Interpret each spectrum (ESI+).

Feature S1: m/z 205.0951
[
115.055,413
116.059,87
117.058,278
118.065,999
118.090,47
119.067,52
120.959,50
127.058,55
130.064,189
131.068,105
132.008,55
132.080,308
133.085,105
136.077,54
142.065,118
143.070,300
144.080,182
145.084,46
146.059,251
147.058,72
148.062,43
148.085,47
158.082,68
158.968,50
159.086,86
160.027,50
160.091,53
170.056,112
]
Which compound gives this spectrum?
Likely formula C11H12N2O2 ([M+H]+, ion C11H13N2O2+). Confidence 0.96. tR 1.0 min.
Peak assignments: 115.055 C9H7+ (C2H6N2O2 lost) | 118.065 C8H8N+ (C3H5NO2 lost) | 130.064 C9H8N+ (C2H5NO2 lost) | 132.080 C9H10N+ (C2H3NO2 lost) | 142.065 C10H8N+ (CH5NO2 lost) | 144.080 C10H10N+ (CH3NO2 lost) | 146.059 C9H8NO+ (C2H5NO lost)
Ranked candidates for C11H12N2O2 [M+H]+: Tryptophan, NC(Cc1c[nH]c2ccccc12)C(=O)O 0.30 | other 0.70

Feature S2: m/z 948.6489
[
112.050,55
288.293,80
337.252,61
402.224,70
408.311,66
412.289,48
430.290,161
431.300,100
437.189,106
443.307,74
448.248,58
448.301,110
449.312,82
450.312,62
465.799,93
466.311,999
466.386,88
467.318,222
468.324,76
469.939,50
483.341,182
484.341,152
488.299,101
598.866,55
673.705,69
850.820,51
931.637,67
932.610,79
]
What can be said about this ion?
Ion formula C52H90N3O12+; adduct and structure open. Another ion of the same compound would help confirm this. Confidence 0.93. tR 5.2 min.
Peak assignments: 112.050 C4H6N3O+ | 337.252 C24H33O+ | 408.311 C24H42NO4+ | 412.289 C19H42NO8+ | 430.290 C21H40N3O6+ | 431.300 C23H43O7+ | 443.307 C23H43N2O6+ | 467.318 C23H47O9+ | 483.341 C26H47N2O6+ | 484.341 C30H46NO4+ | 488.299 C28H42NO6+

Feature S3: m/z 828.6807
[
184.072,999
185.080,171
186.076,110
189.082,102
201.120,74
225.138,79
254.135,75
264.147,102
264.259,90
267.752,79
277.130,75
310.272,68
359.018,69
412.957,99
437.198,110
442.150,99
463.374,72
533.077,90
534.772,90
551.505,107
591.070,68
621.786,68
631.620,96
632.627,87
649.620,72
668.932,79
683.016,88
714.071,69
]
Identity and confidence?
[M+H]+ of PC O-40:2, C48H94NO7P (rule-based lipid annotation). tR 5.6 min.
Peak assignments: 185.080 C9H13O4+ | 310.272 C19H36NO2+ | 463.374 C29H51O4+ | 551.505 C35H67O4+

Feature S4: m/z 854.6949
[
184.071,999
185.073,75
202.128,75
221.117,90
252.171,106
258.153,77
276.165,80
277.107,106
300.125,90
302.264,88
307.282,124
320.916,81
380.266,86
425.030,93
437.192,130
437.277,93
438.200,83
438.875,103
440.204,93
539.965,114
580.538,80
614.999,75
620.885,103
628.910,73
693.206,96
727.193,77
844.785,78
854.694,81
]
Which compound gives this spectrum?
[M+H]+ of PC O-42:3, C50H96NO7P (rule-based lipid annotation). tR 5.6 min.
Peak assignments: 221.117 C13H17O3+ | 252.171 C11H27NO3P+ | 854.694 precursor

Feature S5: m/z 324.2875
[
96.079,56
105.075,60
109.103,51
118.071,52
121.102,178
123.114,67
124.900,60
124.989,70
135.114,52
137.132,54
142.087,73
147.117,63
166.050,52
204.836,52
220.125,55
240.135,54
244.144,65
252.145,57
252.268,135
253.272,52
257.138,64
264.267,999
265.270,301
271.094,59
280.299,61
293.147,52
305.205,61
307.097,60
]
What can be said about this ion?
Ion formula C20H38NO2+; adduct and structure open. Confidence 0.98. tR 7.2 min.
Peak assignments: 96.079 C6H10N+ | 137.132 C10H17+ (C10H21NO2 lost) | 147.117 C11H15+ (C9H23NO2 lost) | 252.268 C17H34N+ (C3H4O2 lost) | 264.267 C18H34N+ (C2H4O2 lost) | 280.299 C19H38N+ (CO2 lost)

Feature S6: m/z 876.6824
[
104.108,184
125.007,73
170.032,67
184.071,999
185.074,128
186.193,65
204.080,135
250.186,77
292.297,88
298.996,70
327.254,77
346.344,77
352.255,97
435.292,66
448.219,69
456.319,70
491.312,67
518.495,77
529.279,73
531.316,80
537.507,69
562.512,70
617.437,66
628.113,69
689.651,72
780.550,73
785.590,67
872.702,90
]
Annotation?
Level 3: PC O-44:6 | C52H94NO7P | [M+H]+. tR 8.2 min.
Peak assignments: 104.108 C5H14NO+ | 204.080 C15H10N+ | 292.297 C20H38N+ | 346.344 C24H44N+ | 491.312 C25H48O7P+ | 689.651 C42H90O4P+ (C10H5NO3 lost)

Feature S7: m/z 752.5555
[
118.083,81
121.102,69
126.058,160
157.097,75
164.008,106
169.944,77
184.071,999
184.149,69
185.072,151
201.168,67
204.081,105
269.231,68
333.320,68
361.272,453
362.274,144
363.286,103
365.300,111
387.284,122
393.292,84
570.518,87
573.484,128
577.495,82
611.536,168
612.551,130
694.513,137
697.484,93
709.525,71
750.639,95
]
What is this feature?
Tentative composition C43H79NO7P+. Confidence 0.77. tR 8.2 min.
Peak assignments: 121.102 C9H13+ | 204.081 C15H10N+ | 361.272 C23H37O3+ | 363.286 C23H39O3+ | 573.484 C37H65O4+ (C6H14NO3P lost) | 611.536 C41H71O3+ (C2H8NO4P lost) | 694.513 C40H73NO6P+ (C3H6O lost)

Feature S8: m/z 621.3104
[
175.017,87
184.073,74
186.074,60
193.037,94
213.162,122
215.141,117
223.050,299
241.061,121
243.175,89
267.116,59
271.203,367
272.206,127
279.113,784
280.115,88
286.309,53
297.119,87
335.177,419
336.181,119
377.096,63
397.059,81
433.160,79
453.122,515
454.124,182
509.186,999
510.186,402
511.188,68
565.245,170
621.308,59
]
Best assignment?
Likely formula C33H50O7P2 ([M+H]+, ion C33H51O7P2+). Confidence 0.97. tR 9.4 min.
Peak assignments: 193.037 C3H15O5P2+ | 213.162 C16H21+ | 215.141 C15H19O+ | 241.061 C11H14O4P+ | 243.175 C17H23O+ | 267.116 C21H15+ | 271.203 C19H27O+ | 279.113 C15H20O3P+ | 397.059 C17H19O7P2+ | 453.122 C21H27O7P2+ (C12H24 lost) | 509.186 C25H35O7P2+ (C8H16 lost) | 565.245 C29H43O7P2+ (C4H8 lost) | 621.308 precursor
Ranked candidates for C33H50O7P2 [M+H]+: CC(C)(C)c1ccc(OP2OCC3(CO2)COP(=O)(Oc2ccc(C(C)(C)C)cc2C(C)(C)C)OC3)c(C(C)(C)C)c1 0.45 | other 0.55

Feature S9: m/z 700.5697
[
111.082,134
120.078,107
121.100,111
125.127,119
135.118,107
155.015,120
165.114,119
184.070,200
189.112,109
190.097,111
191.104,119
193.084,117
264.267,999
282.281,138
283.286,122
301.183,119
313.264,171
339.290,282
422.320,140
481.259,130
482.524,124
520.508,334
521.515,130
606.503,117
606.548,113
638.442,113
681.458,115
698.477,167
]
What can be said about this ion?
[M+H]+ of HexCer 18:1;O2/16:0, C40H77NO8 (rule-based lipid annotation). tR 10.3 min.
Peak assignments: 121.100 C9H13+ | 165.114 C10H15NO+• | 189.112 C9H17O4+ | 190.097 C12H14O2+• | 193.084 C11H13O3+ | 264.267 C18H34N+ | 482.524 C32H68NO+ | 520.508 C34H66NO2+ (C6H12O6 lost) | 606.548 C38H72NO4+ (C2H6O4 lost)

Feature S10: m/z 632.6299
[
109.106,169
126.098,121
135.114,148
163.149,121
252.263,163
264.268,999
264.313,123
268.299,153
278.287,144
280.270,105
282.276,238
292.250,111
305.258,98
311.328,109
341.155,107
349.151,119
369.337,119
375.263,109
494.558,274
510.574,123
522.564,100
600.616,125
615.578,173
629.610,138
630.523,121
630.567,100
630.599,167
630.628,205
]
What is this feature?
Level 3: Cer 18:1;O2/24:0 | C42H83NO3 | [M+H-H2O]+. tR 12.6 min.
Peak assignments: 163.149 C12H19+ | 264.268 C18H34N+ | 268.299 C18H38N+ | 311.328 C21H43O+

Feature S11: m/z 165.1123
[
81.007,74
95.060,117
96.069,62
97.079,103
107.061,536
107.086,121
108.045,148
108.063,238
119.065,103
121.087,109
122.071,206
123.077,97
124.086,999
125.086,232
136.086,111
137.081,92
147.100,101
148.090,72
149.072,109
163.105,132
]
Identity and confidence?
Ion formula C8H13N4+; adduct and structure open. Confidence 0.99. tR 13.2 min.
Peak assignments: 95.060 C5H7N2+ (C3H6N2 lost) | 107.061 C6H7N2+ (C2H6N2 lost) | 122.071 C6H8N3+ (C2H5N lost) | 124.086 C6H10N3+ (C2H3N lost) | 136.086 C7H10N3+ (CH3N lost) | 137.081 C6H9N4+ (C2H4 lost)

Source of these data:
Sample origin: Homo sapiens
Acquired on: maXis
Clinical group: cystic fibrosis
Material: cystic fibrosis sputum
Treatment: culture in medium at set pH
Dose: pH 5
Dataset: WinCF pH Experiment Dec 2015
